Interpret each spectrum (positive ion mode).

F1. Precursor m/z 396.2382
93.070[142] = C7H9+;
95.086[73] = C7H11+;
107.086[103] = C8H11+;
119.086[74] = C9H11+;
121.101[74] = C9H13+;
125.060[77] = C7H9O2+;
133.101[94] = C10H13+;
135.117[122] = C10H15+;
145.101[77] = C11H13+;
147.117[114] = C11H15+;
153.091[155] = C9H13O2+;
159.117[72] = C12H15+;
161.133[75] = C12H17+;
209.153[233] = C13H21O2+ (C8H13NO4 lost);
217.123[96] = C14H17O2+ (C7H17NO4 lost);
245.118[76];
255.174[107] = C18H23O+ (C3H11NO5 lost);
269.154[72] = C18H21O2+ (C3H13NO4 lost);
273.185[238] = C18H25O2+ (C3H9NO4 lost);
283.170[175] = C19H23O2+ (C2H11NO4 lost);
287.128[85];
287.164[86] = C18H23O3+ (C3H11NO3 lost);
291.195[224] = C18H27O3+ (C3H7NO3 lost);
301.180[354] = C19H25O3+ (C2H9NO3 lost);
311.164[74] = C20H23O3+ (CH11NO3 lost);
315.196[117] = C20H27O3+ (CH7NO3 lost);
319.154[104] = C18H23O5+ (C3H11NO lost);
319.191[195] = C19H27O4+ (C2H7NO2 lost);
329.175[226] = C20H25O4+ (CH9NO2 lost);
333.206[101] = C20H29O4+ (CH5NO2 lost);
343.190[75] = C21H27O4+ (2 H2O + NH3 lost);
347.149[115];
347.186[999] = C20H27O5+ (CH7NO lost);
361.201[277] = C21H29O5+ (H2O + NH3 lost);
365.196[115] = C20H29O6+ (CH5N lost);
379.213[566] = C21H31O6+ (NH3 lost)
Call: Likely formula C21H30O6 ([M+NH4]+, ion C21H34NO6+). Observed at 555 s.

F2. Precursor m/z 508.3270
81.070[158] = C6H9+;
91.054[100] = C7H7+;
93.070[165] = C7H9+;
95.049[119] = C6H7O+;
95.086[207] = C7H11+;
97.065[109] = C6H9O+;
104.107[999] = C5H14NO+;
107.086[147] = C8H11+;
109.065[165] = C7H9O+;
109.101[180] = C8H13+;
119.086[167] = C9H11+;
121.065[164] = C8H9O+;
121.102[153] = C9H13+;
123.081[132] = C8H11O+;
131.086[124] = C10H11+;
132.102[183] = C6H14NO2+;
133.102[192] = C10H13+;
135.081[142] = C9H11O+;
137.097[101] = C9H13O+;
145.101[155] = C11H13+;
147.081[103] = C10H11O+;
149.096[135] = C10H13O+;
151.075[102] = C9H11O2+;
157.101[116] = C12H13+;
159.117[130] = C12H15+;
169.102[111] = C13H13+;
171.117[140] = C13H15+;
173.097[116] = C12H13O+;
173.133[102] = C13H17+;
177.091[114] = C11H13O2+;
203.107[113] = C13H15O2+;
205.123[98] = C13H17O2+;
413.195[100];
459.200[102];
473.258[171];
508.329[697] = precursor
Call: The ion is C28H46NO7+. Observed at 556 s.

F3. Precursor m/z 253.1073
95.049[50] = C6H7O+ (C7H10O4 lost);
137.060[207] = C8H9O2+ (C5H8O3 lost);
179.107[999] = C11H15O2+ (C2H2O3 lost);
221.117[97]
Call: Likely formula C13H16O5 ([M+H]+, ion C13H17O5+). Observed at 569 s.

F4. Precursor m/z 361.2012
81.070[266] = C6H9+;
93.070[210] = C7H9+;
95.086[263] = C7H11+;
105.070[213] = C8H9+;
107.086[265] = C8H11+;
109.101[282] = C8H13+;
119.086[229] = C9H11+;
121.101[213] = C9H13+;
125.096[234] = C8H13O+;
133.101[261] = C10H13+;
135.081[293] = C9H11O+;
137.060[188] = C8H9O2+;
145.101[215] = C11H13+;
147.081[441] = C10H11O+;
157.101[250] = C12H13+;
159.117[232] = C12H15+;
161.096[197] = C11H13O+;
171.117[275] = C13H15+ (C8H14O5 lost);
173.096[251] = C12H13O+ (C9H16O4 lost);
175.076[191] = C11H11O2+ (C10H18O3 lost);
191.070[229] = C11H11O3+ (C10H18O2 lost);
199.112[212] = C14H15O+ (C7H14O4 lost);
207.102[999] = C12H15O3+ (C9H14O2 lost);
217.123[196] = C14H17O2+ (C7H12O3 lost);
241.159[237] = C17H21O+ (C4H8O4 lost);
269.154[238] = C18H21O2+ (C3H8O3 lost);
283.169[412] = C19H23O2+ (C2H6O3 lost);
301.144[191] = C18H21O4+ (C3H8O lost);
301.180[281] = C19H25O3+ (C2H4O2 lost);
311.164[304] = C20H23O3+ (CH6O2 lost);
315.112[221];
315.194[190];
329.139[201];
329.175[588] = C20H25O4+ (CH4O lost);
343.191[392] = C21H27O4+ (H2O lost);
361.200[933] = precursor
Call: The ion is C21H29O5+. Observed at 562 s.

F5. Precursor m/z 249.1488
81.070[78] = C6H9+ (C9H12O3 lost);
93.070[119] = C7H9+ (C8H12O3 lost);
95.086[97] = C7H11+ (C8H10O3 lost);
105.070[177] = C8H9+ (C7H12O3 lost);
107.086[146] = C8H11+ (C7H10O3 lost);
109.101[92] = C8H13+ (C7H8O3 lost);
119.086[162] = C9H11+ (C6H10O3 lost);
121.101[86] = C9H13+ (C6H8O3 lost);
123.081[360] = C8H11O+ (C7H10O2 lost);
129.070[137] = C10H9+ (C5H12O3 lost);
131.086[115] = C10H11+ (C5H10O3 lost);
133.101[183] = C10H13+ (C5H8O3 lost);
135.081[90] = C9H11O+ (C6H10O2 lost);
143.086[244] = C11H11+ (C4H10O3 lost);
145.102[143] = C11H13+ (C4H8O3 lost);
147.081[149] = C10H11O+ (C5H10O2 lost);
147.117[132] = C11H15+ (C4H6O3 lost);
149.097[75] = C10H13O+ (C5H8O2 lost);
157.101[137] = C12H13+ (C3H8O3 lost);
161.096[150] = C11H13O+ (C4H8O2 lost);
161.133[103] = C12H17+ (C3H4O3 lost);
171.117[650] = C13H15+ (C2H6O3 lost);
173.133[109] = C13H17+ (C2H4O3 lost);
175.076[148] = C11H11O2+ (C4H10O lost);
175.112[207] = C12H15O+ (C3H6O2 lost);
189.091[221] = C12H13O2+ (C3H8O lost);
189.128[409] = C13H17O+ (C2H4O2 lost);
189.164[84];
199.112[183] = C14H15O+ (CH6O2 lost);
203.144[80] = C14H19O+ (CH2O2 lost);
217.089[154];
217.123[999] = C14H17O2+ (CH4O lost);
221.154[739] = C14H21O2+ (CO lost);
231.138[136] = C15H19O2+ (H2O lost);
231.174[162];
249.149[572] = precursor
Call: The ion is C15H21O3+. Observed at 566 s.

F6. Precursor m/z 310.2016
119.086[41] = C9H11+ (C8H17NO4 lost);
133.101[39];
145.101[81] = C11H13+ (C6H15NO4 lost);
149.024[21];
149.096[81] = C10H13O+ (C7H15NO3 lost);
159.081[23];
159.117[67] = C12H15+ (C5H13NO4 lost);
161.096[26];
163.112[999] = C11H15O+ (C6H13NO3 lost);
165.091[36];
171.117[22];
173.096[83];
173.133[37];
177.092[30];
185.133[27];
187.113[30];
187.148[153] = C14H19+ (C3H9NO4 lost);
191.107[139] = C12H15O2+ (C5H13NO2 lost);
201.091[89];
201.128[25];
201.164[43] = C15H21+ (C2H7NO4 lost);
211.148[37];
215.143[185] = C15H19O+ (C2H9NO3 lost);
219.102[29];
229.159[476] = C16H21O+ (CH7NO3 lost);
233.119[26];
233.154[54] = C15H21O2+ (C2H7NO2 lost);
247.170[613] = C16H23O2+ (CH5NO2 lost);
257.154[194] = C17H21O2+ (2 H2O + NH3 lost);
261.113[29];
261.149[68] = C16H21O3+ (CH7NO lost);
265.180[146] = C16H25O3+ (CH3NO lost);
275.165[502] = C17H23O3+ (H2O + NH3 lost);
293.175[158] = C17H25O4+ (NH3 lost)
Call: The ion is C17H28NO4+. Observed at 571 s.

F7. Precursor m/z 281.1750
123.080[41] = C8H11O+ (C8H14O3 lost);
165.091[249] = C10H13O2+ (C6H12O2 lost);
179.143[91] = C12H19O+ (C4H6O3 lost);
207.102[709] = C12H15O3+ (C4H10O lost);
221.154[999] = C14H21O2+ (C2H4O2 lost);
225.112[160] = C12H17O4+ (C4H8 lost);
249.149[34];
281.175[223] = precursor
Call: The ion is C16H25O4+. Observed at 571 s.

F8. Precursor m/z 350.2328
81.070[110] = C6H9+;
86.097[999];
93.070[122] = C7H9+;
95.049[99] = C6H7O+;
95.086[121] = C7H11+;
97.065[101] = C6H9O+;
107.086[155] = C8H11+;
109.101[112] = C8H13+;
112.076[151];
119.086[115] = C9H11+;
121.101[122] = C9H13+;
133.102[132] = C10H13+;
145.101[127] = C11H13+;
159.117[157] = C12H15+ (C8H17NO4 lost);
171.117[105] = C13H15+ (C7H17NO4 lost);
173.133[152] = C13H17+ (C7H15NO4 lost);
185.133[102] = C14H17+ (C6H15NO4 lost);
213.128[110];
219.138[109] = C14H19O2+ (C6H13NO2 lost);
231.138[107] = C15H19O2+ (C5H13NO2 lost);
241.161[99];
255.139[114] = C17H19O2+ (C3H13NO2 lost);
255.174[119] = C18H23O+ (C2H9NO3 lost);
269.190[110] = C19H25O+ (CH7NO3 lost);
273.149[128] = C17H21O3+ (C3H11NO lost);
273.183[127];
287.201[243] = C19H27O2+ (CH5NO2 lost);
297.185[155] = C20H25O2+ (2 H2O + NH3 lost);
301.144[150];
301.180[205] = C19H25O3+ (CH7NO lost);
306.243[944] = C19H32NO2+ (CO2 lost);
315.160[100];
315.196[497] = C20H27O3+ (H2O + NH3 lost);
333.170[161];
333.206[451] = C20H29O4+ (NH3 lost);
350.234[198] = precursor
Call: The ion is C20H32NO4+. Observed at 577 s.

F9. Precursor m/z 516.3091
86.097[222] = C5H12N+;
104.107[902] = C5H14NO+;
125.000[83] = C2H6O4P+;
184.074[999] = C5H15NO4P+;
498.298[74] = C26H45NO6P+ (H2O lost);
516.310[155] = precursor
Call: Level 3: LPC 18:4 | C26H46NO7P | [M+H]+. Observed at 560 s.

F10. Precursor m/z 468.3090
86.097[181] = C5H12N+;
104.107[871] = C5H14NO+;
125.000[70] = C2H6O4P+;
184.074[999] = C5H15NO4P+;
285.243[35];
450.298[96] = C22H45NO6P+ (H2O lost);
468.309[193] = precursor
Call: [M+H]+ of LPC 14:0, C22H46NO7P (rule-based lipid annotation). Observed at 571 s.

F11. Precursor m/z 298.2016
95.085[34];
101.060[56] = C5H9O2+ (C11H19NO2 lost);
105.034[48] = C7H5O+ (C9H23NO3 lost);
107.086[33];
109.101[36];
115.076[34];
119.086[32];
123.080[32];
133.101[40] = C10H13+ (C6H15NO4 lost);
137.060[31];
149.060[41] = C9H9O2+ (C7H19NO2 lost);
150.092[58] = C9H12NO+ (C7H16O3 lost);
161.096[32];
163.076[119] = C10H11O2+ (C6H17NO2 lost);
165.091[264] = C10H13O2+ (C6H15NO2 lost);
179.107[284] = C11H15O2+ (C5H13NO2 lost);
179.143[32];
185.133[32];
189.091[31];
189.127[38];
192.110[59];
192.138[816] = C12H18NO+ (C4H10O3 lost);
203.143[69] = C14H19O+ (C2H9NO3 lost);
207.102[879];
221.118[58] = C13H17O3+ (C3H11NO lost);
221.154[999] = C14H21O2+ (C2H7NO2 lost);
225.113[301] = C12H17O4+ (C4H11N lost);
231.138[87] = C15H19O2+ (CH9NO2 lost);
234.149[436] = C14H20NO2+ (C2H8O2 lost);
235.171[40];
249.149[75] = C15H21O3+ (CH7NO lost);
253.144[224] = C14H21O4+ (C2H7N lost);
263.164[100] = C16H23O3+ (H2O + NH3 lost);
263.200[38];
266.175[227] = C15H24NO3+ (CH4O lost);
281.175[964] = C16H25O4+ (NH3 lost)
Call: The ion is C16H28NO4+. Observed at 571 s.

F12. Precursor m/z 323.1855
93.070[95] = C7H9+;
95.086[204] = C7H11+;
97.065[383] = C6H9O+;
107.086[106] = C8H11+;
109.065[102] = C7H9O+;
109.101[95] = C8H13+;
113.096[464] = C7H13O+;
115.039[124] = C5H7O3+;
119.086[117] = C9H11+;
133.101[92] = C10H13+ (C8H14O5 lost);
137.096[109] = C9H13O+ (C9H14O4 lost);
145.101[88] = C11H13+ (C7H14O5 lost);
149.096[89] = C10H13O+ (C8H14O4 lost);
155.107[999] = C9H15O2+ (C9H12O3 lost);
157.101[92] = C12H13+ (C6H14O5 lost);
161.097[114] = C11H13O+ (C7H14O4 lost);
165.091[140] = C10H13O2+ (C8H14O3 lost);
171.117[106] = C13H15+ (C5H12O5 lost);
179.107[94] = C11H15O2+ (C7H12O3 lost);
189.091[152] = C12H13O2+ (C6H14O3 lost);
189.127[92] = C13H17O+ (C5H10O4 lost);
203.107[103] = C13H15O2+ (C5H12O3 lost);
203.143[90] = C14H19O+ (C4H8O4 lost);
207.102[220] = C12H15O3+ (C6H12O2 lost);
213.128[90] = C15H17O+ (C3H10O4 lost);
217.123[98] = C14H17O2+ (C4H10O3 lost);
231.102[110];
231.138[146] = C15H19O2+ (C3H8O3 lost);
235.097[228] = C13H15O4+ (C5H12O lost);
245.154[251] = C16H21O2+ (C2H6O3 lost);
263.166[309];
267.123[176] = C14H19O5+ (C4H8 lost);
273.150[139];
291.159[490] = C17H23O4+ (CH4O lost);
305.177[162];
323.187[377] = precursor
Call: The ion is C18H27O5+. Observed at 556 s.

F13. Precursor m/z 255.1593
81.070[179] = C6H9+ (C8H14O4 lost);
93.070[237] = C7H9+ (C7H14O4 lost);
95.086[225] = C7H11+ (C7H12O4 lost);
97.065[123] = C6H9O+ (C8H14O3 lost);
107.086[237] = C8H11+ (C6H12O4 lost);
109.101[184] = C8H13+ (C6H10O4 lost);
119.086[109] = C9H11+ (C5H12O4 lost);
121.065[107] = C8H9O+ (C6H14O3 lost);
121.101[263] = C9H13+ (C5H10O4 lost);
123.080[117] = C8H11O+ (C6H12O3 lost);
125.060[213] = C7H9O2+ (C7H14O2 lost);
135.081[140] = C9H11O+ (C5H12O3 lost);
135.117[198] = C10H15+ (C4H8O4 lost);
139.075[104] = C8H11O2+ (C6H12O2 lost);
145.101[174] = C11H13+ (C3H10O4 lost);
149.096[141] = C10H13O+ (C4H10O3 lost);
153.128[135] = C10H17O+ (C4H6O3 lost);
159.117[98] = C12H15+ (C2H8O4 lost);
163.112[229] = C11H15O+ (C3H8O3 lost);
167.071[571] = C9H11O3+ (C5H12O lost);
177.128[210] = C12H17O+ (C2H6O3 lost);
181.087[103];
181.123[352] = C11H17O2+ (C3H6O2 lost);
183.102[459] = C10H15O3+ (C4H8O lost);
191.107[343] = C12H15O2+ (C2H8O2 lost);
191.180[117];
195.101[116] = C11H15O3+ (C3H8O lost);
195.118[128];
195.138[254] = C12H19O2+ (C2H4O2 lost);
199.097[279] = C10H15O4+ (C4H8 lost);
205.123[125] = C13H17O2+ (CH6O2 lost);
209.117[309] = C12H17O3+ (C2H6O lost);
223.113[103];
223.133[999] = C13H19O3+ (CH4O lost);
237.185[441];
255.160[731] = precursor
Call: Likely formula C14H22O4 ([M+H]+, ion C14H23O4+). Observed at 563 s.

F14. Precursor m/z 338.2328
81.070[378] = C6H9+;
93.070[355] = C7H9+;
98.097[309];
107.086[311] = C8H11+;
109.065[282] = C7H9O+;
109.101[334] = C8H13+;
119.086[340] = C9H11+;
121.065[263] = C8H9O+;
121.101[283] = C9H13+;
133.101[344] = C10H13+;
135.081[296] = C9H11O+;
145.101[280] = C11H13+ (C8H19NO4 lost);
173.133[285] = C13H17+ (C6H15NO4 lost);
174.105[615] = C12H14O+•;
179.071[678] = C10H11O3+ (C9H21NO lost);
187.111[319];
199.149[289];
201.128[307];
229.123[330];
243.138[475] = C16H19O2+ (C3H13NO2 lost);
243.175[489] = C17H23O+ (C2H9NO3 lost);
246.157[292];
261.150[502] = C16H21O3+ (C3H11NO lost);
261.185[509] = C17H25O2+ (C2H7NO2 lost);
264.124[292];
275.164[595] = C17H23O3+ (C2H9NO lost);
275.201[471] = C18H27O2+ (CH5NO2 lost);
285.185[460] = C19H25O2+ (2 H2O + NH3 lost);
288.988[297];
289.144[659];
289.180[401] = C18H25O3+ (CH7NO lost);
303.159[540];
303.196[999] = C19H27O3+ (H2O + NH3 lost);
321.170[853];
321.207[712] = C19H29O4+ (NH3 lost);
338.233[856] = precursor
Call: The ion is C19H32NO4+. Observed at 564 s.

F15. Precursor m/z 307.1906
81.070[262] = C6H9+;
95.086[218] = C7H11+;
97.065[227] = C6H9O+;
107.049[371] = C7H7O+;
107.086[289] = C8H11+;
109.065[273] = C7H9O+ (C11H18O3 lost);
109.101[228] = C8H13+ (C10H14O4 lost);
119.086[322] = C9H11+ (C9H16O4 lost);
121.101[264] = C9H13+ (C9H14O4 lost);
123.117[272] = C9H15+ (C9H12O4 lost);
129.091[390] = C7H13O2+ (C11H14O2 lost);
133.101[262] = C10H13+ (C8H14O4 lost);
135.081[249] = C9H11O+ (C9H16O3 lost);
145.101[300] = C11H13+ (C7H14O4 lost);
149.096[255] = C10H13O+ (C8H14O3 lost);
159.117[346] = C12H15+ (C6H12O4 lost);
173.096[303] = C12H13O+ (C6H14O3 lost);
173.133[303] = C13H17+ (C5H10O4 lost);
187.112[382] = C13H15O+ (C5H12O3 lost);
191.107[231] = C12H15O2+ (C6H12O2 lost);
201.128[366] = C14H17O+ (C4H10O3 lost);
205.123[330] = C13H17O2+ (C5H10O2 lost);
215.107[413];
215.143[278] = C15H19O+ (C3H8O3 lost);
219.139[493] = C14H19O2+ (C4H8O2 lost);
229.123[380] = C15H17O2+ (C3H10O2 lost);
229.158[230] = C16H21O+ (C2H6O3 lost);
233.118[225] = C14H17O3+ (C4H10O lost);
247.133[424] = C15H19O3+ (C3H8O lost);
247.170[353] = C16H23O2+ (C2H4O2 lost);
261.185[386] = C17H25O2+ (CH2O2 lost);
275.128[451];
275.164[326] = C17H23O3+ (CH4O lost);
289.144[221];
289.180[743] = C18H25O3+ (H2O lost);
307.190[999] = precursor
Call: The ion is C18H27O4+. Observed at 565 s.
Possible structures for C18H26O4 [M+H]+ (probability): 0.05 COC(=O)CCC1(C)C(C)CCC23COC(=O)C2=CCCC31; 0.05 COC(=O)C1(C)CCCC2(C)C1CCC1OC12C=CC(C)=O; 0.90 other

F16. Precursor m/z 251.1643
81.070[61] = C6H9+ (C9H14O3 lost);
93.070[69] = C7H9+ (C8H14O3 lost);
95.086[68] = C7H11+ (C8H12O3 lost);
98.984[245];
105.070[82] = C8H9+ (C7H14O3 lost);
107.086[111] = C8H11+ (C7H12O3 lost);
109.101[74] = C8H13+ (C7H10O3 lost);
117.070[70] = C9H9+ (C6H14O3 lost);
119.086[89] = C9H11+ (C6H12O3 lost);
121.101[146] = C9H13+ (C6H10O3 lost);
123.081[66] = C8H11O+ (C7H12O2 lost);
131.086[254] = C10H11+ (C5H12O3 lost);
133.065[108] = C9H9O+ (C6H14O2 lost);
133.101[111] = C10H13+ (C5H10O3 lost);
135.080[109] = C9H11O+ (C6H12O2 lost);
135.117[73] = C10H15+ (C5H8O3 lost);
145.101[188] = C11H13+ (C4H10O3 lost);
149.096[124] = C10H13O+ (C5H10O2 lost);
159.081[152];
159.117[139] = C12H15+ (C3H8O3 lost);
163.112[93] = C11H15O+ (C4H8O2 lost);
173.097[93] = C12H13O+ (C3H10O2 lost);
173.133[536] = C13H17+ (C2H6O3 lost);
175.112[60] = C12H15O+ (C3H8O2 lost);
177.091[203] = C11H13O2+ (C4H10O lost);
177.128[821] = C12H17O+ (C3H6O2 lost);
191.107[358] = C12H15O2+ (C3H8O lost);
191.143[271] = C13H19O+ (C2H4O2 lost);
195.102[105] = C11H15O3+ (C4H8 lost);
205.158[130] = C14H21O+ (CH2O2 lost);
219.104[238];
219.138[999] = C14H19O2+ (CH4O lost);
233.118[128];
233.154[175] = C15H21O2+ (H2O lost);
237.113[126];
251.165[713] = precursor
Call: The ion is C15H23O3+. Observed at 556 s.

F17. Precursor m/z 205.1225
91.054[16];
105.070[37] = C8H9+ (C5H8O2 lost);
107.086[19];
117.070[30] = C9H9+ (C4H8O2 lost);
119.086[52] = C9H11+ (C4H6O2 lost);
121.101[20];
131.086[218] = C10H11+ (C3H6O2 lost);
132.093[19];
133.101[35] = C10H13+ (C3H4O2 lost);
135.081[13];
135.117[11];
144.093[40];
145.101[56] = C11H13+ (C2H4O2 lost);
147.081[17];
147.117[11];
149.060[37] = C9H9O2+ (C4H8 lost);
149.096[53] = C10H13O+ (C3H4O lost);
159.117[512] = C12H15+ (CH2O2 lost);
161.096[28] = C11H13O+ (C2H4O lost);
161.133[32] = C12H17+ (CO2 lost);
163.075[20];
163.112[63] = C11H15O+ (C2H2O lost);
172.088[12];
177.128[43] = C12H17O+ (CO lost);
187.112[179] = C13H15O+ (H2O lost);
190.099[13];
205.123[999] = precursor
Call: The ion is C13H17O2+. Possibly an in-source product of F15. Observed at 567 s.

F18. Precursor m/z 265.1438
81.070[60] = C6H9+ (C9H12O4 lost);
95.049[122] = C6H7O+ (C9H14O3 lost);
95.086[67] = C7H11+ (C8H10O4 lost);
107.086[79] = C8H11+ (C7H10O4 lost);
109.065[70] = C7H9O+ (C8H12O3 lost);
109.101[69] = C8H13+ (C7H8O4 lost);
119.086[65] = C9H11+ (C6H10O4 lost);
121.065[72] = C8H9O+ (C7H12O3 lost);
121.101[82] = C9H13+ (C6H8O4 lost);
123.044[74] = C7H7O2+ (C8H14O2 lost);
123.081[58] = C8H11O+ (C7H10O3 lost);
131.086[73] = C10H11+ (C5H10O4 lost);
133.101[61] = C10H13+ (C5H8O4 lost);
135.081[100] = C9H11O+ (C6H10O3 lost);
135.117[50] = C10H15+ (C5H6O4 lost);
137.096[54] = C9H13O+ (C6H8O3 lost);
145.101[142] = C11H13+ (C4H8O4 lost);
147.117[54] = C11H15+ (C4H6O4 lost);
149.096[98] = C10H13O+ (C5H8O3 lost);
159.081[157] = C11H11O+ (C4H10O3 lost);
159.117[76] = C12H15+ (C3H6O4 lost);
163.112[81] = C11H15O+ (C4H6O3 lost);
173.096[154] = C12H13O+ (C3H8O3 lost);
173.133[94] = C13H17+ (C2H4O4 lost);
177.091[87] = C11H13O2+ (C4H8O2 lost);
187.112[83] = C13H15O+ (C2H6O3 lost);
187.148[76] = C14H19+ (CH2O4 lost);
191.107[999] = C12H15O2+ (C3H6O2 lost);
205.123[211] = C13H17O2+ (C2H4O2 lost);
205.159[109];
215.143[92];
219.175[60];
233.118[334] = C14H17O3+ (CH4O lost);
233.154[334];
247.170[103];
265.145[197] = precursor
Call: The ion is C15H21O4+. Observed at 573 s.

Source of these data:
Source given for the study: Ocean Environmental Samples
Mass spectrometer: Q Exactive
Sample metadata: method: Q Exactive LC-MS
Dataset: 220420 PlumesBlooms EnvMetabOrbi
Tags: Ocean
MassIVE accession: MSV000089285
